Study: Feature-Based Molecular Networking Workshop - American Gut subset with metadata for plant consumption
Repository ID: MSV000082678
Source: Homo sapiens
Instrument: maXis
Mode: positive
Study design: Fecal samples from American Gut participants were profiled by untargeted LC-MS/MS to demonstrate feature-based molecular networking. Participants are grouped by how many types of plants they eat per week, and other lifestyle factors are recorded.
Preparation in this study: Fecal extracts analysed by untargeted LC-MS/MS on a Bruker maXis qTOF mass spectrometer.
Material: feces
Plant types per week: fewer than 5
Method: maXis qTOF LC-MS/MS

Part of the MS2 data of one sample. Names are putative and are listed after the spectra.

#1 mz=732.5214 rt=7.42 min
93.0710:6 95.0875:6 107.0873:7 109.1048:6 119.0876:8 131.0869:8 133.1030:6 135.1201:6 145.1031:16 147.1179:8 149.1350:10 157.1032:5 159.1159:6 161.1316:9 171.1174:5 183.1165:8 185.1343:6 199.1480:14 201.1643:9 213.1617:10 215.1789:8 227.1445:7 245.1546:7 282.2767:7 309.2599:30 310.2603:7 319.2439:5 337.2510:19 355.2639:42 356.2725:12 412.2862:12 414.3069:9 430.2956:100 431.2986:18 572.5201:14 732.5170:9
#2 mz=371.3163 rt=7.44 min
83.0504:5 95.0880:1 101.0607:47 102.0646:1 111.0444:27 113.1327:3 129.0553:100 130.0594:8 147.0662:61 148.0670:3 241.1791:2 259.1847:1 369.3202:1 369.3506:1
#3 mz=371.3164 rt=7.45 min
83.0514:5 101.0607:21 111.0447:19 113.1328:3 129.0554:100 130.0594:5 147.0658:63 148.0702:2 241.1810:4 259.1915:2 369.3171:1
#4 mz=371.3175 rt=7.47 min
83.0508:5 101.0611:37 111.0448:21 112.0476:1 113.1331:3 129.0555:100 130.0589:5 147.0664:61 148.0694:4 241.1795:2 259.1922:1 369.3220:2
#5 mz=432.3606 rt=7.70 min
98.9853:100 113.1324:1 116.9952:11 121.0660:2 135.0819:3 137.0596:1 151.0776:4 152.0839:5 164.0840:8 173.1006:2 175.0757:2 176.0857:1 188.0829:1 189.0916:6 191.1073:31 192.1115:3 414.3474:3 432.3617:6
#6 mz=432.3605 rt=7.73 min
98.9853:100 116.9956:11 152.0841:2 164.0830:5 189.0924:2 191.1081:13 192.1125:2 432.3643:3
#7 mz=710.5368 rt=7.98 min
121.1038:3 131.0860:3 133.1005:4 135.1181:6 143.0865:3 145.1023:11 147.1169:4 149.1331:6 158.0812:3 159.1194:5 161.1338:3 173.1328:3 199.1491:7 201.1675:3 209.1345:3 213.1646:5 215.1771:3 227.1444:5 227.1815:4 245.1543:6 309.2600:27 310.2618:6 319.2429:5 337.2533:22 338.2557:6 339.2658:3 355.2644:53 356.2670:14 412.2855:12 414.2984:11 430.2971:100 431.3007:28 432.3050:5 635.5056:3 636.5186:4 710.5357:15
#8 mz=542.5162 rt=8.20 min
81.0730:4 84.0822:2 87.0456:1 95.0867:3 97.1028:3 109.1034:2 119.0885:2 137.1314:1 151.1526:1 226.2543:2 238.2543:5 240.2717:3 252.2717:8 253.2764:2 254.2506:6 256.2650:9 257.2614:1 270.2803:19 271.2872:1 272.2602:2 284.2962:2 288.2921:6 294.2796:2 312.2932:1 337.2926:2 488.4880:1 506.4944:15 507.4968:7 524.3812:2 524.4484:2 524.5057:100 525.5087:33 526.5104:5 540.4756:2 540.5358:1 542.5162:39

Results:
1 (732.5214): C46H70NO6+; most likely C46H69NO6 as [M+H]+. No structure assigned.
Possible structures for C46H69NO6 [M+H]+ (probability): CCC=CCC=CCC=CCC=CCC=CCCCC(=O)OC1CCC2(C)C(CCC3C2CC(=O)C2(C)C(C(C)CCC(=O)NCC(=O)O)CCC32)C1 (in silico) 0.20; something else 0.80
Annotated peaks: m/z 93.0710 C7H9+; m/z 131.0869 C10H11+; m/z 147.1179 C11H15+; m/z 171.1174 C13H15+; m/z 185.1343 C14H17+; m/z 201.1643 C15H21+; m/z 227.1445 C16H19O+; m/z 245.1546 C16H21O2+; m/z 309.2599 C23H33+; m/z 319.2439 C24H31+; m/z 355.2639 C24H35O2+; m/z 356.2725 C24H36O2+•; m/z 412.2862 C26H38NO3+; m/z 430.2956 C26H40NO4+; m/z 572.5201 C41H66N+; m/z 732.5170 C46H70NO6+ precursor
2 (371.3163): Level 3: C22H42O4 | [M+H]+ | Di(2-ethylhexyl) adipate or isomer | C(CCC)C(CC)COC(=O)CCCCC(=O)OCC(CC)CCCC.
Annotated peaks: m/z 101.0607 C5H9O2+; m/z 111.0444 C6H7O2+; m/z 129.0553 C6H9O3+; m/z 147.0662 C6H11O4+
3 (371.3164): Putatively Di(2-ethylhexyl) adipate (C22H42O4, [M+H]+): CCCCC(CC)COC(=O)CCCCC(=O)OCC(CC)CCCC.
Annotated peaks: m/z 101.0607 C5H9O2+; m/z 111.0447 C6H7O2+; m/z 129.0554 C6H9O3+; m/z 147.0658 C6H11O4+; m/z 241.1810 C14H25O3+ from *C(=O)CCCCC(=O)OCC(CC)CCCC; m/z 259.1915 C14H27O4+ from *OC(=O)CCCCC(=O)OCC(CC)CCCC
4 (371.3175): Neutral formula C22H42O4 ([M+H]+); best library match Di(2-ethylhexyl) adipate, SMILES CCCCC(CC)COC(=O)CCCCC(=O)OCC(CC)CCCC.
Annotated peaks: m/z 101.0611 C5H9O2+; m/z 111.0448 C6H7O2+; m/z 129.0555 C6H9O3+; m/z 147.0664 C6H11O4+; m/z 259.1922 C14H27O4+ from *OC(=O)CCCCC(=O)OCC(CC)CCCC
5 (432.3606): No confident match or formula.
6 (432.3605): Unknown.
7 (710.5368): C44H72NO6+; most likely C44H71NO6 as [M+H]+. No structure assigned. Likely class: Steroids and steroid derivatives.
Possible structures for C44H71NO6 [M+H]+ (probability): CCCCCC=CCC=CCCCCCCCC(=O)OC1CCC2(C)C(CCC3C2CC(=O)C2(C)C(C(C)CCC(=O)NCC(=O)O)CCC32)C1 (in silico) 0.17; something else 0.83
Annotated peaks: m/z 135.1181 C10H15+; m/z 145.1023 C11H13+; m/z 147.1169 C11H15+; m/z 149.1331 C11H17+; m/z 199.1491 C15H19+; m/z 213.1646 C16H21+; m/z 227.1444 C16H19O+; m/z 227.1815 C17H23+; m/z 245.1543 C16H21O2+; m/z 309.2600 C23H33+; m/z 319.2429 C24H31+; m/z 337.2533 C24H33O+; m/z 355.2644 C24H35O2+; m/z 412.2855 C26H38NO3+; m/z 430.2971 C26H40NO4+; m/z 710.5357 C44H72NO6+ precursor
8 (542.5162): C33H68NO4+; most likely C33H67NO4 as [M+H]+. No structure assigned.
Annotated peaks: m/z 238.2543 C16H32N+; m/z 254.2506 C16H32NO+; m/z 256.2650 C16H34NO+; m/z 270.2803 C17H36NO+; m/z 288.2921 C17H38NO2+; m/z 506.4944 C33H64NO2+ loss of 2 H2O; m/z 524.5057 C33H66NO3+ loss of H2O; m/z 542.5162 C33H68NO4+ precursor
